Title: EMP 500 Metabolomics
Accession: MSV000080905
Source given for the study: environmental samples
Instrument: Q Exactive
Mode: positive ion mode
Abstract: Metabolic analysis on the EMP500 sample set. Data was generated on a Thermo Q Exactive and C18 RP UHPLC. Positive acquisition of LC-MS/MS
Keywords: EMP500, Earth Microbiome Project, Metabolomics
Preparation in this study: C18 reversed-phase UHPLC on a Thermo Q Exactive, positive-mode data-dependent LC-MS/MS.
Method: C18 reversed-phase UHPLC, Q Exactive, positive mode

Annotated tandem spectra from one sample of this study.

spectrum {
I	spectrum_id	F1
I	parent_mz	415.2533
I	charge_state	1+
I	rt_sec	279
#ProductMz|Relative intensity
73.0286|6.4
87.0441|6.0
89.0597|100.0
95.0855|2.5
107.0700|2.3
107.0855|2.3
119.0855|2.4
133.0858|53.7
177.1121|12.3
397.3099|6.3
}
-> Tentative: Nonaethylene glycol (C18H38O10, [M+H]+), OCCOCCOCCOCCOCCOCCOCCOCCOCCO, or a close isomer. Compound class: Organic oxygen compounds / Organooxygen compounds.
Peak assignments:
- 177.1121: C8H17O4+
- 133.0858: C6H13O3+
- 107.0700: C4H11O3+
- 89.0597: C4H9O2+
- 87.0441: C4H7O2+

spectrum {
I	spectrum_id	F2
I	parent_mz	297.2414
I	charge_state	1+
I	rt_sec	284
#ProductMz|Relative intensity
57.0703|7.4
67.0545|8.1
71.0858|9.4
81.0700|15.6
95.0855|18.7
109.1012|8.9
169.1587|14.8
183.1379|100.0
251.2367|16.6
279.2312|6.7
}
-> Ion formula C18H33O3+; adduct and structure open.
Peak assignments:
- 279.2312: C18H31O2+ (H2O lost)
- 251.2367: C17H31O+ (CH2O2 lost)
- 183.1379: C11H19O2+ (C7H14O lost)
- 169.1587: C11H21O+ (C7H12O2 lost)
- 109.1012: C8H13+ (C10H20O3 lost)
- 95.0855: C7H11+
- 81.0700: C6H9+
- 71.0858: C5H11+
- 67.0545: C5H7+
- 57.0703: C4H9+

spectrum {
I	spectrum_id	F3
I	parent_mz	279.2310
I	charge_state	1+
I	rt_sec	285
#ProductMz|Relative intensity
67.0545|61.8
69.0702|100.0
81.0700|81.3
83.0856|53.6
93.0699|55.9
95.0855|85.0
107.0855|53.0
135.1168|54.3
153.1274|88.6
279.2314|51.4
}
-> Ion formula C18H31O2+; adduct and structure open. Class: Fatty Acyls.
Peak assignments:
- 279.2314: precursor
- 153.1274: C10H17O+ (C8H14O lost)
- 135.1168: C10H15+ (C8H16O2 lost)
- 107.0855: C8H11+ (C10H20O2 lost)
- 95.0855: C7H11+ (C11H20O2 lost)
- 93.0699: C7H9+ (C11H22O2 lost)
- 83.0856: C6H11+ (C12H20O2 lost)
- 81.0700: C6H9+ (C12H22O2 lost)
- 69.0702: C5H9+
- 67.0545: C5H7+

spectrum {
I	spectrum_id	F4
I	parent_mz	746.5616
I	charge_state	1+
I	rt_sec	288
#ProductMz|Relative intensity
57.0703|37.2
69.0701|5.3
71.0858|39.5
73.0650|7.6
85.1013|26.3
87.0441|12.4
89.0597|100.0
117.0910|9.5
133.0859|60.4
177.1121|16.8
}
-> C37H80NO13+; most likely C37H76O13 as [M+NH4]+. No structure assigned. Class: Organooxygen compounds.
Chance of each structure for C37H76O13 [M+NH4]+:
- CCCCCCCCCCCCCOCCOCCOCCOCCOCCOCCOCCOCCOCCOCCOCCOCCO (0.30)
- CC(C)CCCCCCCCCCOCCOCCOCCOCCOCCOCCOCCOCCOCCOCCOCCOCCO (0.06)
- something else (0.64)
Peak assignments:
- 177.1121: C8H17O4+
- 133.0859: C6H13O3+
- 117.0910: C6H13O2+
- 89.0597: C4H9O2+
- 87.0441: C4H7O2+
- 85.1013: C6H13+
- 73.0650: C4H9O+
- 71.0858: C5H11+
- 69.0701: C5H9+
- 57.0703: C4H9+

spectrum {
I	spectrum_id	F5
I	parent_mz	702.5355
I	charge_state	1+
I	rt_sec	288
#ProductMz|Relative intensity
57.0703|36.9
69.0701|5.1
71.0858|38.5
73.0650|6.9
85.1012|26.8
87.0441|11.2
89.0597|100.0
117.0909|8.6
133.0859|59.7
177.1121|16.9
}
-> C35H76NO12+; most likely C35H72O12 as [M+NH4]+. No structure assigned. Class: Organooxygen compounds.
Chance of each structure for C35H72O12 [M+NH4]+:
- CCCCCCCCCCCCCOCCOCCOCCOCCOCCOCCOCCOCCOCCOCCOCCO (0.30)
- CC(C)CCCCCCCCCCOCCOCCOCCOCCOCCOCCOCCOCCOCCOCCOCCO (0.08)
- something else (0.62)
Peak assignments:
- 177.1121: C8H17O4+
- 133.0859: C6H13O3+
- 117.0909: C6H13O2+
- 89.0597: C4H9O2+
- 87.0441: C4H7O2+
- 85.1012: C6H13+
- 73.0650: C4H9O+
- 71.0858: C5H11+
- 69.0701: C5H9+
- 57.0703: C4H9+

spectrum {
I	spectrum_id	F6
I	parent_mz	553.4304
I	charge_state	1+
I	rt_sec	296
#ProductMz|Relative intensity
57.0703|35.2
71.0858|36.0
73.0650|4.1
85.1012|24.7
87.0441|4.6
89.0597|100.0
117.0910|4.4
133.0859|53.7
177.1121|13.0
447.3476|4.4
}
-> C29H61O9+; most likely C29H60O9 as [M+H]+. No structure assigned. Class: Organooxygen compounds.
Chance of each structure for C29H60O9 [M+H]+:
- CCCCCCCCCCCCCOCCOCCOCCOCCOCCOCCOCCOCCO (0.27)
- CCCCCCC(C)CCCCCOCCOCCOCCOCCOCCOCCOCCOCCO (in silico) (0.03)
- something else (0.70)
Peak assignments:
- 177.1121: C8H17O4+
- 133.0859: C6H13O3+
- 117.0910: C6H13O2+
- 89.0597: C4H9O2+
- 87.0441: C4H7O2+
- 85.1012: C6H13+
- 73.0650: C4H9O+
- 71.0858: C5H11+
- 57.0703: C4H9+

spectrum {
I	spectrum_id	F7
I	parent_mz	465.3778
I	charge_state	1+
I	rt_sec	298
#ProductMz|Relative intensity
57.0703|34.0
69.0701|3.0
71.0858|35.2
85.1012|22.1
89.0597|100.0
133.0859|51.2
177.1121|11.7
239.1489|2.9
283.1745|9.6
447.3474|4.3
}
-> C25H53O7+; most likely C25H52O7 as [M+H]+. No structure assigned. Class: Organooxygen compounds.
Chance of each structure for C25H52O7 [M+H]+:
- CCCCCCCCCCCCCOCCOCCOCCOCCOCCOCCO (0.30)
- CC(C)CCCCCCCCCCOCCOCCOCCOCCOCCOCCO (0.12)
- something else (0.58)
Peak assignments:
- 283.1745: C12H27O7+ (C13H26 lost)
- 85.1012: C6H13+
- 71.0858: C5H11+
- 57.0703: C4H9+

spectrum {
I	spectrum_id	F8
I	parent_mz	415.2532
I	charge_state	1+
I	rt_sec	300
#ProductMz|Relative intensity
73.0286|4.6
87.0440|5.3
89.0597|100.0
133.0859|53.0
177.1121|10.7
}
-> Formula C18H38O10, ion [M+H]+. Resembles Nonaethylene glycol (OCCOCCOCCOCCOCCOCCOCCOCCOCCO) but not peak for peak; possibly an isomer. Compound class: Organic oxygen compounds / Organooxygen compounds.
Peak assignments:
- 177.1121: C8H17O4+
- 133.0859: C6H13O3+
- 89.0597: C4H9O2+
- 87.0440: C4H7O2+
